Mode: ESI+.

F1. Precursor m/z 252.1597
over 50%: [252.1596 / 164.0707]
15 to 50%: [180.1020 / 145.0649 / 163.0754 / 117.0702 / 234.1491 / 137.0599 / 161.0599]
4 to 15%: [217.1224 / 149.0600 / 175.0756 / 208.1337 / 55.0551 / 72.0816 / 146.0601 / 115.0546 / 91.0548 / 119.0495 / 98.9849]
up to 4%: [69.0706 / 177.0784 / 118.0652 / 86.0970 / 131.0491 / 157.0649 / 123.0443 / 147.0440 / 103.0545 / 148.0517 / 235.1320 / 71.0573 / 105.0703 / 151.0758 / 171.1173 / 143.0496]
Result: Ion C14H22NO3+, likely [M+H]+ of C14H21NO3; structure open. Confidence 0.95. Energy setting: 27.5.
Structure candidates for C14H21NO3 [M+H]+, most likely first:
  0.11 CC(C)C(O)CC1NCCc2cc(O)c(O)cc21 (in silico)
  0.03 1-(aminomethyl)-3-butyl-3,4-dihydro-1H-isochromene-5,6-diol, CCCCC1Cc2c(ccc(O)c2O)C(CN)O1
  0.03 CCCC(O)CC1NCCc2cc(O)c(O)cc21 (in silico)
  0.83 none of these
Peak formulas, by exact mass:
  55.0551: C4H7+
  69.0706: C5H9+
  72.0816: C4H10N+
  86.0970: C5H12N+
  91.0548: C7H7+
  115.0546: C9H7+
  117.0702: C9H9+
  118.0652: C8H8N+
  119.0495: C8H7O+
  123.0443: C7H7O2+
  131.0491: C9H7O+
  137.0599: C8H9O2+
  149.0600: C9H9O2+
  157.0649: C11H9O+ loss of C3H13NO2
  163.0754: C10H11O2+ loss of C4H11NO
  164.0707: C9H10NO2+ loss of C5H12O
  175.0756: C11H11O2+ loss of C3H11NO
  180.1020: C10H14NO2+ loss of C4H8O
  208.1337: C12H18NO2+ loss of C2H4O
  217.1224: C14H17O2+ loss of H2O + NH3
  234.1491: C14H20NO2+ loss of H2O
  252.1596: C14H22NO3+ (precursor)

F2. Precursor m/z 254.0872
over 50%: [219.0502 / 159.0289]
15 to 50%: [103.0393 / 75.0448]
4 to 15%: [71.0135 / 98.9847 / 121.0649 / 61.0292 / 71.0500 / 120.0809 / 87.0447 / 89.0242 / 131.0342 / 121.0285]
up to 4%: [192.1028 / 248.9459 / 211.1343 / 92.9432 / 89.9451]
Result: Ion C8H16NO8+, likely [M+NH4]+ of C8H12O8; structure open. Confidence 0.96. Energy setting: 27.5.
Structure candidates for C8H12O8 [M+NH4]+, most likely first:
  0.13 COC(=O)C(O)C(O)(C(=O)OC)C(=O)OC (in silico)
  0.09 COC(=O)C(O)C(O)(CC(=O)O)C(=O)OC
  0.78 none of these
Peak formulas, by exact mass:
  61.0292: C2H5O2+
  71.0135: C3H3O2+
  71.0500: C4H7O+
  75.0448: C3H7O2+
  87.0447: C4H7O2+
  89.0242: C3H5O3+
  103.0393: C4H7O3+
  121.0285: C7H5O2+
  131.0342: C5H7O4+
  159.0289: C6H7O5+ loss of C2H9NO3
  219.0502: C8H11O7+ loss of H2O + NH3

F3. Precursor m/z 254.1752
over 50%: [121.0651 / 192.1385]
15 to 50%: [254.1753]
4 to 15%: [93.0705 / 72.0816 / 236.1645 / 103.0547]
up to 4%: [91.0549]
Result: Ion C14H24NO3+, likely [M+H]+ of C14H23NO3; structure open. Likely class: Phenols. Confidence 0.99. Energy setting: 27.5.
Peak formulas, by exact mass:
  72.0816: C4H10N+
  93.0705: C7H9+
  103.0547: C8H7+
  121.0651: C8H9O+
  192.1385: C12H18NO+ loss of C2H6O2
  236.1645: C14H22NO2+ loss of H2O
  254.1753: C14H24NO3+ (precursor)

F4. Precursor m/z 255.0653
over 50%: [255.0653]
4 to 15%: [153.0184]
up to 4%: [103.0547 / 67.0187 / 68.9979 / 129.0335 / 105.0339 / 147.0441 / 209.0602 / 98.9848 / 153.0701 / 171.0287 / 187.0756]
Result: Putatively Chrysin (C15H10O4, [M+H]+): O=c1cc(-c2ccccc2)oc2cc(O)cc(O)c12. (Phenylpropanoids and polyketides / Flavonoids). Energy setting: 27.5.
Peak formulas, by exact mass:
  67.0187: C4H3O+
  68.9979: C3HO2+
  103.0547: C8H7+
  105.0339: C7H5O+
  129.0335: C9H5O+
  147.0441: C9H7O2+
  153.0184: C7H5O4+
  209.0602: C14H9O2+ loss of CH2O2
  255.0653: C15H11O4+ (precursor)

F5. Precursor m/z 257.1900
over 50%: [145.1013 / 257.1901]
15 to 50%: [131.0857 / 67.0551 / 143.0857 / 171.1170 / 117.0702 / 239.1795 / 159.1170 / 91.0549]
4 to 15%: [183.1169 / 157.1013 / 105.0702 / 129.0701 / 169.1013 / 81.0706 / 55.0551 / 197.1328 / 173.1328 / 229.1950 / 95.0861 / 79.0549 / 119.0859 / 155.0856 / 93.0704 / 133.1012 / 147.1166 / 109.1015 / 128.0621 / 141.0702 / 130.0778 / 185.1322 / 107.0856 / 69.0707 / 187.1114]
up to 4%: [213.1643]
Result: Ion formula C18H25O+; adduct and structure open. Confidence 1.00. Energy setting: 27.5.
Peak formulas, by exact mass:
  55.0551: C4H7+
  67.0551: C5H7+
  69.0707: C5H9+
  79.0549: C6H7+
  81.0706: C6H9+
  91.0549: C7H7+
  93.0704: C7H9+
  95.0861: C7H11+
  105.0702: C8H9+
  107.0856: C8H11+
  109.1015: C8H13+
  117.0702: C9H9+
  119.0859: C9H11+
  129.0701: C10H9+
  131.0857: C10H11+
  133.1012: C10H13+
  141.0702: C11H9+
  143.0857: C11H11+
  145.1013: C11H13+
  147.1166: C11H15+
  155.0856: C12H11+
  157.1013: C12H13+
  159.1170: C12H15+ loss of C6H10O
  169.1013: C13H13+ loss of C5H12O
  171.1170: C13H15+ loss of C5H10O
  173.1328: C13H17+ loss of C5H8O
  183.1169: C14H15+ loss of C4H10O
  185.1322: C14H17+ loss of C4H8O
  187.1114: C13H15O+ loss of C5H10
  197.1328: C15H17+ loss of C3H8O
  229.1950: C17H25+ loss of CO
  239.1795: C18H23+ loss of H2O
  257.1901: C18H25O+ (precursor)

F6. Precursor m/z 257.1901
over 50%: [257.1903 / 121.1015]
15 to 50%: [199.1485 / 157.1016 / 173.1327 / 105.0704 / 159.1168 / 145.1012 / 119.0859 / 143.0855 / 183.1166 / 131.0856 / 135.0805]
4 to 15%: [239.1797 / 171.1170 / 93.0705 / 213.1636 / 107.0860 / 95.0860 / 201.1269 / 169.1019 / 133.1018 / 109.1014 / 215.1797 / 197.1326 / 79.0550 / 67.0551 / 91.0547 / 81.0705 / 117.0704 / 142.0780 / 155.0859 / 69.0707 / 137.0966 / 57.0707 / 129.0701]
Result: Ion formula C18H25O+; adduct and structure open. Likely class: Prenol lipids. Confidence 1.00. Energy setting: 27.5.
Peak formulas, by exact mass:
  57.0707: C4H9+
  67.0551: C5H7+
  69.0707: C5H9+
  79.0550: C6H7+
  81.0705: C6H9+
  91.0547: C7H7+
  93.0705: C7H9+
  95.0860: C7H11+
  105.0704: C8H9+
  107.0860: C8H11+
  109.1014: C8H13+
  117.0704: C9H9+
  119.0859: C9H11+
  121.1015: C9H13+
  129.0701: C10H9+
  131.0856: C10H11+
  133.1018: C10H13+
  135.0805: C9H11O+
  137.0966: C9H13O+
  143.0855: C11H11+
  145.1012: C11H13+
  155.0859: C12H11+
  157.1016: C12H13+
  159.1168: C12H15+ loss of C6H10O
  169.1019: C13H13+ loss of C5H12O
  171.1170: C13H15+ loss of C5H10O
  173.1327: C13H17+ loss of C5H8O
  183.1166: C14H15+ loss of C4H10O
  197.1326: C15H17+ loss of C3H8O
  199.1485: C15H19+ loss of C3H6O
  201.1269: C14H17O+ loss of C4H8
  213.1636: C16H21+ loss of C2H4O
  215.1797: C16H23+ loss of C2H2O
  239.1797: C18H23+ loss of H2O
  257.1903: C18H25O+ (precursor)

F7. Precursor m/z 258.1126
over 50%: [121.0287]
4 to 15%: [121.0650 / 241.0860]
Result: Ion formula C15H16NO3+; adduct and structure open. Confidence 0.99. Energy setting: 27.5.
Peak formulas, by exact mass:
  121.0287: C7H5O2+
  121.0650: C8H9O+
  241.0860: C15H13O3+ loss of NH3

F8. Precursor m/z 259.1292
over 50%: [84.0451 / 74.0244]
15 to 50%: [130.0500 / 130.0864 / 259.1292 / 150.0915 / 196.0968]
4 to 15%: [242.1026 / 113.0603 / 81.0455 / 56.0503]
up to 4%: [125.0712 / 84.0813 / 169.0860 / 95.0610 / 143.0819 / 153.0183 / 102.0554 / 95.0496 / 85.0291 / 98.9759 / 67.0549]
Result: Ion C11H19N2O5+, likely [M+H]+ of C11H18N2O5; structure open. Likely class: Carboxylic acids and derivatives. Confidence 0.90. Energy setting: 27.5.
Structure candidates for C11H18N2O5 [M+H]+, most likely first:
  0.12 C=C(C)CC(NC(=O)CCC(N)C(=O)O)C(=O)O (in silico)
  0.88 none of these
Peak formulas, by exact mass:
  56.0503: C3H6N+
  74.0244: C2H4NO2+
  81.0455: C4H5N2+
  84.0451: C4H6NO+
  113.0603: C6H9O2+
  130.0500: C5H8NO3+
  130.0864: C6H12NO2+
  150.0915: C9H12NO+
  196.0968: C10H14NO3+ loss of CH5NO2
  242.1026: C11H16NO5+ loss of NH3
  259.1292: C11H19N2O5+ (precursor)

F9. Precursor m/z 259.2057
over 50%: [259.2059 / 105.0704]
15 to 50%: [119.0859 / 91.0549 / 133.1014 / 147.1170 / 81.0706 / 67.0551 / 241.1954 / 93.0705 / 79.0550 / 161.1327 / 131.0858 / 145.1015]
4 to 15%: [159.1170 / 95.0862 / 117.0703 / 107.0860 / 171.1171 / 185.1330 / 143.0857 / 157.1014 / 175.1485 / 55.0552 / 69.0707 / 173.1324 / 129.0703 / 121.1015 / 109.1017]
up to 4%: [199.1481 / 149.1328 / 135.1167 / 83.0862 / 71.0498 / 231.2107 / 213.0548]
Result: Ion formula C18H27O+; adduct and structure open. Confidence 1.00. Energy setting: 27.5.
Peak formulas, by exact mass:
  55.0552: C4H7+
  67.0551: C5H7+
  69.0707: C5H9+
  71.0498: C4H7O+
  79.0550: C6H7+
  81.0706: C6H9+
  83.0862: C6H11+
  91.0549: C7H7+
  93.0705: C7H9+
  95.0862: C7H11+
  105.0704: C8H9+
  107.0860: C8H11+
  109.1017: C8H13+
  117.0703: C9H9+
  119.0859: C9H11+
  121.1015: C9H13+
  129.0703: C10H9+
  131.0858: C10H11+
  133.1014: C10H13+
  135.1167: C10H15+
  143.0857: C11H11+
  145.1015: C11H13+
  147.1170: C11H15+
  149.1328: C11H17+
  157.1014: C12H13+
  159.1170: C12H15+
  161.1327: C12H17+ loss of C6H10O
  171.1171: C13H15+ loss of C5H12O
  173.1324: C13H17+ loss of C5H10O
  175.1485: C13H19+ loss of C5H8O
  185.1330: C14H17+ loss of C4H10O
  199.1481: C15H19+ loss of C3H8O
  231.2107: C17H27+ loss of CO
  241.1954: C18H25+ loss of H2O
  259.2059: C18H27O+ (precursor)

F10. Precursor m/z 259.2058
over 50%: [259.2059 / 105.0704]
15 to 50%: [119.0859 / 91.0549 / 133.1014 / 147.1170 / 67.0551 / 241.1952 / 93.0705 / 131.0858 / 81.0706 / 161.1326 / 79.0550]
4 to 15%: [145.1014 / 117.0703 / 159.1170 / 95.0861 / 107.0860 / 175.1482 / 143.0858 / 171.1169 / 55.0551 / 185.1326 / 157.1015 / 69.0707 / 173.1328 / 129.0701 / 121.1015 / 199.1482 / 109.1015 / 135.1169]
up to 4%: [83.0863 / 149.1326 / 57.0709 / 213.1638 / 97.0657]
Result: Ion formula C18H27O+; adduct and structure open. Confidence 1.00. Energy setting: 27.5.
Peak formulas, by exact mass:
  55.0551: C4H7+
  57.0709: C4H9+
  67.0551: C5H7+
  69.0707: C5H9+
  79.0550: C6H7+
  81.0706: C6H9+
  83.0863: C6H11+
  91.0549: C7H7+
  93.0705: C7H9+
  95.0861: C7H11+
  97.0657: C6H9O+
  105.0704: C8H9+
  107.0860: C8H11+
  109.1015: C8H13+
  117.0703: C9H9+
  119.0859: C9H11+
  121.1015: C9H13+
  129.0701: C10H9+
  131.0858: C10H11+
  133.1014: C10H13+
  135.1169: C10H15+
  143.0858: C11H11+
  145.1014: C11H13+
  147.1170: C11H15+
  149.1326: C11H17+
  157.1015: C12H13+
  159.1170: C12H15+
  161.1326: C12H17+ loss of C6H10O
  171.1169: C13H15+ loss of C5H12O
  173.1328: C13H17+ loss of C5H10O
  175.1482: C13H19+ loss of C5H8O
  185.1326: C14H17+ loss of C4H10O
  199.1482: C15H19+ loss of C3H8O
  213.1638: C16H21+ loss of C2H6O
  241.1952: C18H25+ loss of H2O
  259.2059: C18H27O+ (precursor)

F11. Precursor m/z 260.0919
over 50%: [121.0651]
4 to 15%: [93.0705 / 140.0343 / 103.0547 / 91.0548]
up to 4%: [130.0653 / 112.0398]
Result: Ion C14H14NO4+, likely [M+H]+ of C14H13NO4; structure open. Confidence 0.86. Energy setting: 27.5.
Peak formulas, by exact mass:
  91.0548: C7H7+
  93.0705: C7H9+
  103.0547: C8H7+
  121.0651: C8H9O+
  140.0343: C6H6NO3+

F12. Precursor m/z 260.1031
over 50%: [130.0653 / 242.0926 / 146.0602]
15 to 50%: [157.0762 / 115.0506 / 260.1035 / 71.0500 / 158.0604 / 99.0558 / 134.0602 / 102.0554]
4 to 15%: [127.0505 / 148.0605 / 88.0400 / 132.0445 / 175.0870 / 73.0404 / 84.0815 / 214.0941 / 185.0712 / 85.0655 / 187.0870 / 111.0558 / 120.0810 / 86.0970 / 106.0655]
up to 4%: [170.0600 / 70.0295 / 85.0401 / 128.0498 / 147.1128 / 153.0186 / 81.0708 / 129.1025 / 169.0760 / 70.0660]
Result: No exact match. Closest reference: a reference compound, CC(C)CC1NC(=O)C2CC3(O)c4ccccc4NC3N2C1=O ([M+H]+ 316.1656), shifted by -56.0626 (-C4H8). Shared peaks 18, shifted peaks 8. That gives C13H13N3O3 ([M+H]+). The scaffold is a hypothesis. Energy setting: 27.5.
Peak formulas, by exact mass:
  70.0295: C3H4NO+
  73.0404: C2H5N2O+
  81.0708: C6H9+
  84.0815: C5H10N+
  99.0558: C4H7N2O+
  106.0655: C7H8N+
  115.0506: C4H7N2O2+
  120.0810: C8H10N+
  127.0505: C5H7N2O2+
  128.0498: C9H6N+
  130.0653: C9H8N+
  132.0445: C8H6NO+
  134.0602: C8H8NO+
  146.0602: C9H8NO+
  157.0762: C10H9N2+
  158.0604: C10H8NO+
  169.0760: C11H9N2+ loss of C2H5NO3
  175.0870: C10H11N2O+ loss of C3H3NO2
  185.0712: C11H9N2O+ loss of C2H5NO2
  187.0870: C11H11N2O+ loss of C2H3NO2
  242.0926: C13H12N3O2+ loss of H2O
  260.1035: C13H14N3O3+ (precursor)

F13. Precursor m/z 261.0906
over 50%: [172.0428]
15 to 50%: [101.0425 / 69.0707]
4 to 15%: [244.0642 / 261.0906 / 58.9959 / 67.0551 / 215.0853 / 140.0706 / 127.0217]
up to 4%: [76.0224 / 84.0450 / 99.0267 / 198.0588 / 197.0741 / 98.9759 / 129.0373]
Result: Ion C10H17N2O4S+, likely [M+H]+ of C10H16N2O4S; structure open. Likely class: Carboxylic acids and derivatives. Confidence 0.98. Energy setting: 27.5.
Peak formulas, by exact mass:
  58.9959: C2H3S+
  67.0551: C5H7+
  69.0707: C5H9+
  101.0425: C5H9S+
  127.0217: C6H7OS+
  140.0706: C7H10NO2+
  172.0428: C7H10NO2S+ loss of C3H7NO2
  215.0853: C9H15N2O2S+ loss of CH2O2
  244.0642: C10H14NO4S+ loss of NH3
  261.0906: C10H17N2O4S+ (precursor)

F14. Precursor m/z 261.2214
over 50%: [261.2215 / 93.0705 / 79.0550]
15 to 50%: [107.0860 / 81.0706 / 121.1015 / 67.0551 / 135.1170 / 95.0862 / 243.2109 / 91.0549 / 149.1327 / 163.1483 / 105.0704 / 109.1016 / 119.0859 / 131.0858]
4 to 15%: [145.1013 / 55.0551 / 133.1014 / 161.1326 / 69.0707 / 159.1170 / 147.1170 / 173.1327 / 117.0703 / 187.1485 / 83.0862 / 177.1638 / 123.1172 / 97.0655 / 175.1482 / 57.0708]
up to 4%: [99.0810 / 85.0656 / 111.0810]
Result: Ion formula C18H29O+; adduct and structure open. Confidence 1.00. Energy setting: 27.5.
Peak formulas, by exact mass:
  55.0551: C4H7+
  57.0708: C4H9+
  67.0551: C5H7+
  69.0707: C5H9+
  79.0550: C6H7+
  81.0706: C6H9+
  83.0862: C6H11+
  85.0656: C5H9O+
  91.0549: C7H7+
  93.0705: C7H9+
  95.0862: C7H11+
  97.0655: C6H9O+
  99.0810: C6H11O+
  105.0704: C8H9+
  107.0860: C8H11+
  109.1016: C8H13+
  111.0810: C7H11O+
  117.0703: C9H9+
  119.0859: C9H11+
  121.1015: C9H13+
  123.1172: C9H15+
  131.0858: C10H11+
  133.1014: C10H13+
  135.1170: C10H15+
  145.1013: C11H13+
  147.1170: C11H15+
  149.1327: C11H17+
  159.1170: C12H15+
  161.1326: C12H17+
  163.1483: C12H19+ loss of C6H10O
  173.1327: C13H17+ loss of C5H12O
  175.1482: C13H19+ loss of C5H10O
  177.1638: C13H21+ loss of C5H8O
  187.1485: C14H19+ loss of C4H10O
  243.2109: C18H27+ loss of H2O
  261.2215: C18H29O+ (precursor)

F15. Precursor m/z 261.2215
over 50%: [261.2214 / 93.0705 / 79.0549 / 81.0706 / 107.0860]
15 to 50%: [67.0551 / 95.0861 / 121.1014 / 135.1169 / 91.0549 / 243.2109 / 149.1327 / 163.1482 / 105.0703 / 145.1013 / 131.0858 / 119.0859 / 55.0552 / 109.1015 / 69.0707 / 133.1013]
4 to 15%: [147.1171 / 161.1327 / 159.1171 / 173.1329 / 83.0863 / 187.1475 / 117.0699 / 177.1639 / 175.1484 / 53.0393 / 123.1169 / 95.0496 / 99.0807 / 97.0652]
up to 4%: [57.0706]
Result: Ion formula C18H29O+; adduct and structure open. Confidence 1.00. Energy setting: 27.5.
Peak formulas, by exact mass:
  53.0393: C4H5+
  55.0552: C4H7+
  57.0706: C4H9+
  67.0551: C5H7+
  69.0707: C5H9+
  79.0549: C6H7+
  81.0706: C6H9+
  83.0863: C6H11+
  91.0549: C7H7+
  93.0705: C7H9+
  95.0496: C6H7O+
  95.0861: C7H11+
  97.0652: C6H9O+
  99.0807: C6H11O+
  105.0703: C8H9+
  107.0860: C8H11+
  109.1015: C8H13+
  117.0699: C9H9+
  119.0859: C9H11+
  121.1014: C9H13+
  123.1169: C9H15+
  131.0858: C10H11+
  133.1013: C10H13+
  135.1169: C10H15+
  145.1013: C11H13+
  147.1171: C11H15+
  149.1327: C11H17+
  159.1171: C12H15+
  161.1327: C12H17+
  163.1482: C12H19+ loss of C6H10O
  173.1329: C13H17+ loss of C5H12O
  175.1484: C13H19+ loss of C5H10O
  177.1639: C13H21+ loss of C5H8O
  187.1475: C14H19+ loss of C4H10O
  243.2109: C18H27+ loss of H2O
  261.2214: C18H29O+ (precursor)

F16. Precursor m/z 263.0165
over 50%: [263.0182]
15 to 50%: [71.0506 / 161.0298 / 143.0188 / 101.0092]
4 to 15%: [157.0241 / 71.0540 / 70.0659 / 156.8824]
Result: Unassigned. Energy setting: 27.5.

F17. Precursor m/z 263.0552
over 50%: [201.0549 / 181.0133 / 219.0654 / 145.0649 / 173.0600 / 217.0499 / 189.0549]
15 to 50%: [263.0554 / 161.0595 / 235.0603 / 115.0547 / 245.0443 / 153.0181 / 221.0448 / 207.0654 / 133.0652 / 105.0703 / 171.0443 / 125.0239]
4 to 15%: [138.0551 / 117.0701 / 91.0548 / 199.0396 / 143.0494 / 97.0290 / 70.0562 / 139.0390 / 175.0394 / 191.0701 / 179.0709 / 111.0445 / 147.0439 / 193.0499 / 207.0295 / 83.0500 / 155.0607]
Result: Ion formula C13H11O6+; adduct and structure open. Confidence 1.00. Energy setting: 27.5.
Peak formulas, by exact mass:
  83.0500: C5H7O+
  91.0548: C7H7+
  97.0290: C5H5O2+
  111.0445: C6H7O2+
  115.0547: C9H7+
  117.0701: C9H9+
  125.0239: C6H5O3+
  133.0652: C9H9O+
  139.0390: C7H7O3+
  143.0494: C10H7O+
  145.0649: C10H9O+
  147.0439: C9H7O2+
  153.0181: C7H5O4+
  161.0595: C10H9O2+
  171.0443: C11H7O2+ loss of C2H4O4
  173.0600: C11H9O2+ loss of C2H2O4
  175.0394: C10H7O3+ loss of C3H4O3
  179.0709: C10H11O3+ loss of C3O3
  181.0133: C8H5O5+ loss of C5H6O
  189.0549: C11H9O3+ loss of C2H2O3
  191.0701: C11H11O3+ loss of C2O3
  193.0499: C10H9O4+ loss of C3H2O2
  199.0396: C12H7O3+ loss of CH2O2 + H2O
  201.0549: C12H9O3+ loss of CH2O3
  207.0295: C10H7O5+ loss of C3H4O
  207.0654: C11H11O4+ loss of C2O2
  217.0499: C12H9O4+ loss of CH2O2
  219.0654: C12H11O4+ loss of CO2
  221.0448: C11H9O5+ loss of C2H2O
  235.0603: C12H11O5+ loss of CO
  245.0443: C13H9O5+ loss of H2O
  263.0554: C13H11O6+ (precursor)

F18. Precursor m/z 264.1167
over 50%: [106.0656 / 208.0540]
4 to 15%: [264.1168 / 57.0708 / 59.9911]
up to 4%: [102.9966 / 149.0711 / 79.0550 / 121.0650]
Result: Ion formula C13H18N3OS+; adduct and structure open. Likely class: Azolidines. Confidence 1.00. Energy setting: 27.5.
Peak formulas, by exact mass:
  57.0708: C4H9+
  59.9911: CH2NS+
  106.0656: C7H8N+
  208.0540: C9H10N3OS+ loss of C4H8
  264.1168: C13H18N3OS+ (precursor)

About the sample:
Species named by the depositors: Calliandra haematocephala
Mass spectrometer: Q Exactive
Study: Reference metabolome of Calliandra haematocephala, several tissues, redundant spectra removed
